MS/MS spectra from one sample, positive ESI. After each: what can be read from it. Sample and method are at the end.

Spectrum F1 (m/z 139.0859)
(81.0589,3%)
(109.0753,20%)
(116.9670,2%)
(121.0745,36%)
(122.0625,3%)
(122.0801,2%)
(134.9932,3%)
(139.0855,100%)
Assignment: C7H11N2O+; most likely C7H10N2O as [M+H]+. No structure assigned. RT 3.3 min.
Ranked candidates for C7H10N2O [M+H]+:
  2-(3-methylpyrazin-2-yl)ethanol, Cc1nccnc1CCO (23%)
  2-(6-methylpyrazin-2-yl)ethanol, Cc1cncc(CCO)n1 (21%)
  2-(5-methylpyrazin-2-yl)ethanol, Cc1cnc(CCO)cn1 (5%)
  3-(2-methyl-1H-imidazol-5-yl)prop-2-en-1-ol, Cc1ncc(C=CCO)[nH]1 (3%)
  other (48%)
Peaks:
  139.0855 C7H11N2O+ (precursor)
  121.0745 C7H9N2+
  109.0753 C6H9N2+

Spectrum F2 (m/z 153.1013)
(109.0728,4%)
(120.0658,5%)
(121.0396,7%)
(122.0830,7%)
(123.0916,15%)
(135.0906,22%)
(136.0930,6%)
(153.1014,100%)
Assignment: C8H13N2O+; most likely C8H12N2O as [M+H]+. No structure assigned. RT 3.6 min.
Ranked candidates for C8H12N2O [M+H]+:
  2-(3,6-dimethylpyrazin-2-yl)ethanol, Cc1cnc(C)c(CCO)n1 (30%)
  2-(5,6-dimethylpyrazin-2-yl)ethanol, Cc1ncc(CCO)nc1C (7%)
  Cc1cnc(CCO)c(C)n1 (in silico) (6%)
  other (57%)
Peaks:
  153.1014 C8H13N2O+ (precursor)
  135.0906 C8H11N2+
  123.0916 C7H11N2+

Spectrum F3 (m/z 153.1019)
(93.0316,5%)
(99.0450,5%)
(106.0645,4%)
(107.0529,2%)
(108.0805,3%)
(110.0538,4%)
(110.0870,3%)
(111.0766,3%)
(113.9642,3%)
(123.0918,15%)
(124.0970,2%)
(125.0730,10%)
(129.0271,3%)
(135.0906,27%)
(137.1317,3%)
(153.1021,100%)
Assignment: C8H13N2O+; most likely C8H12N2O as [M+H]+. No structure assigned. RT 3.5 min.
Ranked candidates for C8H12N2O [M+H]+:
  CC1(C)c2cc(N)n(c2)C1O (10%)
  CCCc1cncc(CO)n1 (in silico) (3%)
  other (87%)
Peaks:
  153.1021 C8H13N2O+ (precursor)
  135.0906 C8H11N2+
  123.0918 C7H11N2+
  108.0805 C7H10N+
  106.0645 C7H8N+
  93.0316 C6H5O+

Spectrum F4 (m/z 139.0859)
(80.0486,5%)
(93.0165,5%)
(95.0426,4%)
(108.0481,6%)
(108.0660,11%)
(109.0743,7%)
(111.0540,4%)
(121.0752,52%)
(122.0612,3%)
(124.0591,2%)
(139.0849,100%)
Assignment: C7H11N2O+; most likely C7H10N2O as [M+H]+. No structure assigned. RT 3.4 min.
Ranked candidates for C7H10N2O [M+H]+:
  2-(3-methylpyrazin-2-yl)ethanol, Cc1nccnc1CCO (22%)
  2-(6-methylpyrazin-2-yl)ethanol, Cc1cncc(CCO)n1 (21%)
  2-(5-methylpyrazin-2-yl)ethanol, Cc1cnc(CCO)cn1 (5%)
  3-(2-methyl-1H-imidazol-5-yl)prop-2-en-1-ol, Cc1ncc(C=CCO)[nH]1 (3%)
  other (49%)
Peaks:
  139.0849 C7H11N2O+ (precursor)
  121.0752 C7H9N2+
  111.0540 C5H7N2O+
  109.0743 C6H9N2+
  80.0486 C5H6N+

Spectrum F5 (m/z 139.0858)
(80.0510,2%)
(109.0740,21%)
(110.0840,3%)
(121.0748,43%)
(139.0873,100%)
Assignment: C7H11N2O+; most likely C7H10N2O as [M+H]+. No structure assigned. RT 3.5 min.
Ranked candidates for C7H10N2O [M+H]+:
  2-(3-methylpyrazin-2-yl)ethanol, Cc1nccnc1CCO (23%)
  2-(6-methylpyrazin-2-yl)ethanol, Cc1cncc(CCO)n1 (21%)
  2-(5-methylpyrazin-2-yl)ethanol, Cc1cnc(CCO)cn1 (5%)
  3-(2-methyl-1H-imidazol-5-yl)prop-2-en-1-ol, Cc1ncc(C=CCO)[nH]1 (3%)
  other (48%)
Peaks:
  139.0873 C7H11N2O+ (precursor)
  121.0748 C7H9N2+
  109.0740 C6H9N2+

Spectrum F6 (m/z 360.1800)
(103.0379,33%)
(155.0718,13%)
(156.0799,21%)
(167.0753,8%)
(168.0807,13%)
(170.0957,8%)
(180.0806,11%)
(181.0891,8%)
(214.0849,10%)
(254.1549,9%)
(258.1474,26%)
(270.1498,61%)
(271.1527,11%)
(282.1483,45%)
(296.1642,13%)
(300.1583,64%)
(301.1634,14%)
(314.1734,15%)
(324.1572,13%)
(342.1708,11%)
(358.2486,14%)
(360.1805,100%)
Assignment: C20H26NO5+; most likely C20H25NO5 as [M+H]+. No structure assigned. RT 3.2 min.
Peaks:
  360.1805 C20H26NO5+ (precursor)
  342.1708 C20H24NO4+
  324.1572 C20H22NO3+
  314.1734 C19H24NO3+
  300.1583 C18H22NO3+
  296.1642 C19H22NO2+
  282.1483 C18H20NO2+
  270.1498 C17H20NO2+
  258.1474 C16H20NO2+
  254.1549 C17H20NO+
  214.0849 C13H12NO2+
  180.0806 C13H10N+
  170.0957 C12H12N+
  168.0807 C12H10N+
  156.0799 C11H10N+
  103.0379 C4H7O3+

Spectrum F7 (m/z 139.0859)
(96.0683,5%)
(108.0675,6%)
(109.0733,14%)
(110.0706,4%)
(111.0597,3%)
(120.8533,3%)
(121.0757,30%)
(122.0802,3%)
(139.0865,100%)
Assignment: C7H11N2O+; most likely C7H10N2O as [M+H]+. No structure assigned. RT 3.4 min.
Ranked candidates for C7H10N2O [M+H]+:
  2-(3-methylpyrazin-2-yl)ethanol, Cc1nccnc1CCO (23%)
  2-(6-methylpyrazin-2-yl)ethanol, Cc1cncc(CCO)n1 (21%)
  2-(5-methylpyrazin-2-yl)ethanol, Cc1cnc(CCO)cn1 (5%)
  3-(2-methyl-1H-imidazol-5-yl)prop-2-en-1-ol, Cc1ncc(C=CCO)[nH]1 (3%)
  other (48%)
Peaks:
  139.0865 C7H11N2O+ (precursor)
  121.0757 C7H9N2+

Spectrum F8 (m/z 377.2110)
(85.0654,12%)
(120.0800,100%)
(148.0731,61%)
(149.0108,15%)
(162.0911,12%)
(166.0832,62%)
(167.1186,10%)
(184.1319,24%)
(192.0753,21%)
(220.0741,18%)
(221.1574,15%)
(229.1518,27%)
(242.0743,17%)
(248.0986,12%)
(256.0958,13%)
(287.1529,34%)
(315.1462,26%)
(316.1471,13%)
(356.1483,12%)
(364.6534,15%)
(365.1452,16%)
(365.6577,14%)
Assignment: No annotation. RT 3.6 min.

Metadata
Sample origin: Escherichia coli
Mass spectrometer: maXis 4G
Study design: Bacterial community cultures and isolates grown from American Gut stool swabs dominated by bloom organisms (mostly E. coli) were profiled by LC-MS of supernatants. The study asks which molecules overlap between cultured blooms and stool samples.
Material: culture supernatant
Extract: solid-phase extraction, methanol eluate
Medium: tryptic soy broth
Study: AMG Bloom Attack
MassIVE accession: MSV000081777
